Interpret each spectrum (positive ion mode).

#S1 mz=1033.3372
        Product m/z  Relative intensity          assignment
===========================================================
            83.0498                   2
            85.0289                  10           C4H5O2+
           111.0442                   4
           129.0546                   7           C6H9O3+
           147.0651                   2
           153.0544                   2
           163.0599                   1
           239.0913                   3
           257.1013                   1
           275.1125                   1
           287.0548                 100         C15H11O6+
           293.1229                   1
           329.0664                   1
           397.0899                   1
           415.1015                   1
           433.1128                  34        C21H21O10+
           449.1082                   1
           579.1719                   2
           595.1678                   1
Annotation?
Composition C45H61O27+; not identified further. Confidence 0.94. Retention time: 3.7 min.

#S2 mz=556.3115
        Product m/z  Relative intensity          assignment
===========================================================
            85.0289                   2           C4H5O2+
           109.0649                   4            C7H9O+
           109.1016                   3            C8H13+
           119.0489                   2            C8H7O+
           123.1170                   2            C9H15+
           126.0914                   2          C7H12NO+
           131.0491                  10            C9H7O+
           133.1012                   2           C10H13+
           137.0596                  12           C8H9O2+
           147.0442                   2           C9H7O2+
           149.1319                   2
           151.0754                   4          C9H11O2+
           153.0909                   2          C9H13O2+
           161.0597                  16          C10H9O2+
           163.0750                   8         C10H11O2+
           166.0866                   2         C9H12NO2+
           168.1022                   5         C9H14NO2+
           173.1330                   7           C13H17+
           175.0753                   4         C11H11O2+
           179.0564                   2
           179.0706                   5         C10H11O3+
           186.1127                   5         C9H16NO3+
           191.1437                   3          C13H19O+
           205.0861                   4         C12H13O3+
           209.1536                   4         C13H21O2+
           217.0865                   2         C13H13O3+
           247.0730                   2
           311.1267                   4
           312.1443                   5        C15H22NO6+
           330.1548                  23        C15H24NO7+
           341.1379                   3
           346.1490                   2        C15H24NO8+
           348.1648                  33        C15H26NO8+
           360.8024                   2
           538.3008                   6 C28H44NO9+ (H2O lost)
           556.3130                 100 C28H46NO10+ precursor
What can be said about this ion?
Ion formula probably C28H46NO10+. Confidence 0.60. Retention time: 3.8 min.

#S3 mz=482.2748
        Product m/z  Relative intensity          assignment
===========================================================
            70.0658                  16            C4H8N+
            85.0289                   1
            91.0549                   1
            93.0703                   1
           105.0701                   2
           107.0857                   3
           110.0601                   1
           119.0857                   3
           121.1013                   3
           127.0388                   2
           128.0708                   2
           130.0864                   6         C6H12NO2+
           131.0855                  10           C10H11+
           133.1013                   3
           135.0805                   6           C9H11O+
           137.0960                   1
           138.0548                   3
           145.0495                   1
           145.1013                   7           C11H13+
           147.1168                   3
           149.0962                   1
           149.1324                   6
           151.0389                   2
           158.1093                   5
           173.1324                  95           C13H17+
           175.1486                   3
           187.0596                   2
           191.1429                 100          C13H19O+
           256.1174                   4        C12H18NO5+
           274.1282                  12        C12H20NO6+
           290.1225                   1
           292.1388                  57        C12H22NO7+
           316.1503                   2
           318.1550                   2
           464.2655                  11 C25H38NO7+ (H2O lost)
           482.2750                  74 C25H40NO8+ precursor
Identity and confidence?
Composition C25H40NO8+; not identified further. Confidence 0.96. Retention time: 4.2 min.

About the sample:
Organism: Acmispon argophyllus
Instrument: Orbitrap Fusion
Study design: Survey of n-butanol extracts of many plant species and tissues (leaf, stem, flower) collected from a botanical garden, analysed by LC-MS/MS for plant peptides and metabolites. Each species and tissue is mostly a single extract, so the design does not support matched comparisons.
Setting: botanical garden, adult live plants
Project: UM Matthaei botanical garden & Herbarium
